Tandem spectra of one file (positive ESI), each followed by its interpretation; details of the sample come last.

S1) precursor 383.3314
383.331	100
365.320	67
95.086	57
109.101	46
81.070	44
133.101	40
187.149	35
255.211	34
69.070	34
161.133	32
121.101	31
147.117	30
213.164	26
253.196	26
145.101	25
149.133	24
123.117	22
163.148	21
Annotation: Main product ions: 365.320 C27H41+, 95.086 C7H11+. The ion is C27H43O+. Class: Steroids and steroid derivatives. Retention 4.6 min.

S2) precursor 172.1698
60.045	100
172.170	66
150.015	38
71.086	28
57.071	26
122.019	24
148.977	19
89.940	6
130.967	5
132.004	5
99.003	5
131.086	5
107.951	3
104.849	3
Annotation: Fragment formulas: 71.086 C5H11+, 60.045 C2H6NO+. Likely formula C10H21NO ([M+H]+, ion C10H22NO+). Retention 4.6 min.
Possible structures for C10H21NO [M+H]+ (probability): 0.10 N-octan-3-ylacetamide, CCCCCC(CC)NC(C)=O; 0.90 none of these

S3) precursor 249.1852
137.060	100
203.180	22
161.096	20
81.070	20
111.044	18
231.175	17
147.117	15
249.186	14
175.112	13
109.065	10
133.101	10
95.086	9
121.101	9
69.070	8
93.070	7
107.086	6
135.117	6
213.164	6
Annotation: Fragment formulas: 203.180 C15H23+, 137.060 C8H9O2+. The ion is C16H25O2+. Retention 5.0 min.

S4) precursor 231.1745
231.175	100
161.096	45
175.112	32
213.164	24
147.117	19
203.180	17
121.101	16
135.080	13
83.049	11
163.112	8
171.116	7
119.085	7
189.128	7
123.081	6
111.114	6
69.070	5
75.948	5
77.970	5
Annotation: Main product ions: 213.164 C16H21+, 203.180 C15H23+, 175.112 C12H15O+, 161.096 C11H13O+, 147.117 C11H15+, 121.101 C9H13+. The ion is C16H23O+. Retention 5.0 min.

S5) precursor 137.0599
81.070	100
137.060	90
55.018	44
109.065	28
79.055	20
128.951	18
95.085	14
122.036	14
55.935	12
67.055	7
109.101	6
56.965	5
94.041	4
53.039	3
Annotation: Peaks explained: 109.065 C7H9O+, 81.070 C6H9+, 79.055 C6H7+, 67.055 C5H7+, 55.018 C3H3O+. The ion is C8H9O2+. Retention 5.0 min.

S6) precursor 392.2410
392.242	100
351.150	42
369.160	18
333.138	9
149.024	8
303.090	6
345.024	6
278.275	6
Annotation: No annotation. Retention 5.0 min.

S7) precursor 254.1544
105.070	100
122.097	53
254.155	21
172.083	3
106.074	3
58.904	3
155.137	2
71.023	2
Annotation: Main product ions: 122.097 C8H12N+, 105.070 C8H9+. Likely formula C17H19NO ([M+H]+, ion C17H20NO+). Class: Fatty Acyls. Retention 5.0 min.

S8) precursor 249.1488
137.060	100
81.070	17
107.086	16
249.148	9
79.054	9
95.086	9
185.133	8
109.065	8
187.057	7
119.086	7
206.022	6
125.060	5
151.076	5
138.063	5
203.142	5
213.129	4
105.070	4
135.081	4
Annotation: Fragment formulas: 137.060 C8H9O2+, 81.070 C6H9+. The ion is C15H21O3+. Retention 5.1 min.

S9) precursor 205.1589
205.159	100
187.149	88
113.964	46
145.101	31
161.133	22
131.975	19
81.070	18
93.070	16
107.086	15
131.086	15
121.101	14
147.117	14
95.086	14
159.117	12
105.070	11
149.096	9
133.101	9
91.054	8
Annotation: Assigned ions: 187.149 C14H19+, 161.133 C12H17+, 145.101 C11H13+, 81.070 C6H9+. The ion is C14H21O+. Retention 5.1 min.

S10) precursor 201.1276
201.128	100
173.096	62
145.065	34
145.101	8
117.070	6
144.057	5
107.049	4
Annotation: Assigned ions: 173.096 C12H13O+, 145.101 C11H13+, 145.065 C10H9O+. The ion is C14H17O+. Retention 5.1 min.

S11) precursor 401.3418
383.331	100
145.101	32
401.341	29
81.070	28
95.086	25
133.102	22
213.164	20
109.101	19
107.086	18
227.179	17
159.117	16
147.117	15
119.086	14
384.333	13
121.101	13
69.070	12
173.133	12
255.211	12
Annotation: Assigned ions: 383.331 C27H43O+, 145.101 C11H13+. The ion is C27H45O2+. Class: Steroids and steroid derivatives. Retention 5.2 min.

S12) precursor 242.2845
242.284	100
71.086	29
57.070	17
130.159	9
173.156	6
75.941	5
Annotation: Main product ions: 130.159 C8H20N+, 71.086 C5H11+, 57.070 C4H9+. The ion is C16H36N+. Class: Organonitrogen compounds. Retention 5.4 min.

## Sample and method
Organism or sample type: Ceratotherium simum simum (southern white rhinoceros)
MS platform: Q Exactive
Study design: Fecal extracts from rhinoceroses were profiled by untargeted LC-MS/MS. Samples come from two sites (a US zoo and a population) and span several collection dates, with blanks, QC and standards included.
This injection: health: healthy; sex: female; extract: methanol-water (1:1); material: feces; method: C18 reverse phase, positive ESI, Q Exactive
Project: SD Zoo - Rhino fecal samples 2019
